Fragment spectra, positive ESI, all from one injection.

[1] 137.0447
[53.9976, 4]
[55.0290, 100] <C2H3N2+ (loss of C3H2N2O)>
[65.0131, 12] <C3HN2+ (loss of C2H4N2O)>
[67.0290, 17] <C3H3N2+ (loss of C2H2N2O)>
[82.0399, 17] <C3H4N3+ (loss of C2HNO)>
[92.0242, 13] <C4H2N3+ (loss of CH3NO)>
[94.0400, 10] <C4H4N3+ (loss of HNCO)>
[110.0348, 16] <C4H4N3O+ (loss of HCN)>
[119.0351, 15] <C5H3N4+ (loss of H2O)>
[137.0452, 5] <precursor>
Result: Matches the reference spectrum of Hypoxanthine. Formula C5H4N4O, ion [M+H]+, structure O=c1[nH]cnc2[nH]cnc12. Regioisomers cannot be ruled out by MS2. Belongs to Imidazopyrimidines. RT 1.2 min.

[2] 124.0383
[51.0230, 20] <C4H3+ (loss of C2H3NO2)>
[52.0181, 21] <C3H2N+ (loss of C3H4O2)>
[52.0306, 16]
[53.0385, 89] <C4H5+ (loss of C2HNO2)>
[55.9343, 6]
[78.0337, 30] <C5H4N+ (loss of CH2O2)>
[79.0414, 9]
[80.0493, 100] <C5H6N+ (loss of CO2)>
[96.0444, 85] <C5H6NO+ (loss of CO)>
[111.0315, 15]
Result: nicotinic acid, C6H5NO2, [M+H]+, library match (level 2). SMILES O=C(O)c1cccnc1 Could also be Isonicotinic acid (O=C(O)c1ccncc1). Class: Pyridines and derivatives. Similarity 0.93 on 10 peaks. RT 0.9 min.

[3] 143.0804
[55.0290, 100] <C2H3N2+ (loss of C4H8O2)>
[55.0541, 27] <C4H7+ (loss of C2H4N2O2)>
[55.9343, 4]
[56.0324, 3]
[56.9420, 3]
[68.0492, 3]
[70.0651, 2]
[72.0806, 19] <C4H10N+ (loss of C2HNO2)>
[108.9584, 3]
[126.9688, 3]
Result: Likely formula C6H10N2O2 ([M+H]+, ion C6H11N2O2+). RT 1.1 min.
Structure candidates for C6H10N2O2 [M+H]+, most likely first: 0.22 4,5,6,7-tetrahydro-1H-1,3-diazepine-2-carboxylic acid, O=C(O)C1=NCCCCN1 | 0.07 2-(cyanoamino)-3-methylbutanoic acid, CC(C)C(NC#N)C(=O)O | 0.04 CCCC(NC#N)C(=O)O (in silico) | 0.03 CC1CN=C(C(=O)O)NC1 (in silico) | 0.03 N=C(C(=O)O)N1CCCC1 (in silico) | 0.61 something else

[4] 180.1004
[77.0384, 4]
[79.0540, 14] <C6H7+>
[81.0571, 3]
[93.0572, 3]
[106.0652, 61] <C7H8N+ (loss of C3H6O2)>
[107.0707, 6]
[120.0807, 41] <C8H10N+ (loss of C2H4O2)>
[121.0885, 100] <C8H11N+•>
[122.0919, 8]
[134.0964, 6] <C9H12N+ (loss of CH2O2)>
Result: Likely formula C10H13NO2 ([M+H]+, ion C10H14NO2+). Class: Pyridines and derivatives. RT 1.0 min.

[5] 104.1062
[45.0336, 11] <C2H5O+ (loss of C3H9N)>
[45.0573, 5]
[56.0493, 2]
[58.0650, 100] <C3H8N+ dimethyliminium>
[59.0690, 3]
[60.0806, 12] <C3H10N+ protonated trimethylamine>
Result: [M]+, C5H14NO, C[N+](C)(C)CCO, Choline [level 2]. Belongs to Organic nitrogen compounds / Organonitrogen compounds. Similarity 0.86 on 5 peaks. RT 0.7 min.

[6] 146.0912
[45.0335, 100] <C2H5O+>
[55.0541, 5]
[56.0493, 9] <C3H6N+ (loss of C2H6N2O2)>
[58.0650, 14] <C3H8N+ (loss of C2H4N2O2)>
[59.0486, 4]
[60.0554, 13]
[68.0492, 5] <C4H6N+ (loss of CH6N2O2)>
[69.0332, 41] <C4H5O+ (loss of CH7N3O)>
[86.0598, 63] <C4H8NO+ (loss of CH4N2O)>
[87.0438, 11] <C4H7O2+ (loss of CH5N3)>
Result: Tentative: 4-guanidinobutanoic acid (C5H11N3O2, [M+H]+), NC(N)=NCCCC(=O)O, or a close isomer. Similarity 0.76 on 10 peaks. RT 0.8 min.

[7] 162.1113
[55.0541, 13] <C4H7+>
[56.0494, 2]
[57.0334, 3]
[58.0650, 100] <C3H8N+>
[59.0490, 6] <C3H7O+>
[59.0726, 13]
[60.0443, 5] <C2H6NO+>
[60.0806, 18] <C3H10N+>
[61.0282, 12] <C2H5O2+>
[88.0391, 11] <C3H6NO2+ (loss of C4H10O)>
Result: Composition C7H16NO3+; not identified further. RT 0.8 min.

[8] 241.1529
[55.0541, 3]
[58.0650, 100] <C3H8N+>
[59.0682, 3]
[70.0649, 16] <C4H8N+>
[72.0804, 4] <C4H10N+>
[84.0806, 40] <C5H10N+>
[98.0603, 3]
[98.0965, 5] <C6H12N+>
[196.0967, 4] <C10H14NO3+ (loss of C2H7N)>
[241.1541, 11] <precursor>
Result: Composition C12H21N2O3+; not identified further. Class: Carboxylic acids and derivatives. RT 1.1 min.
Structure candidates, most likely first: 0.30 N,N-dimethyl-prolyl-proline, C[N+]1(C)CCCC1C(=O)N1CCCC1C(=O)O as [M]+ | 0.03 CN(C)CCC=CC(=O)N1CCCC1C(=O)O as [M+H]+ (in silico) | 0.67 something else

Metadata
Organism: Scopalina hapalia
Material: marine sponge
Method: UHPLC-HRMS/MS positive mode
Extract: dichloromethane-methanol (1:1) crude extract
Data set: Scopalina crude extracts
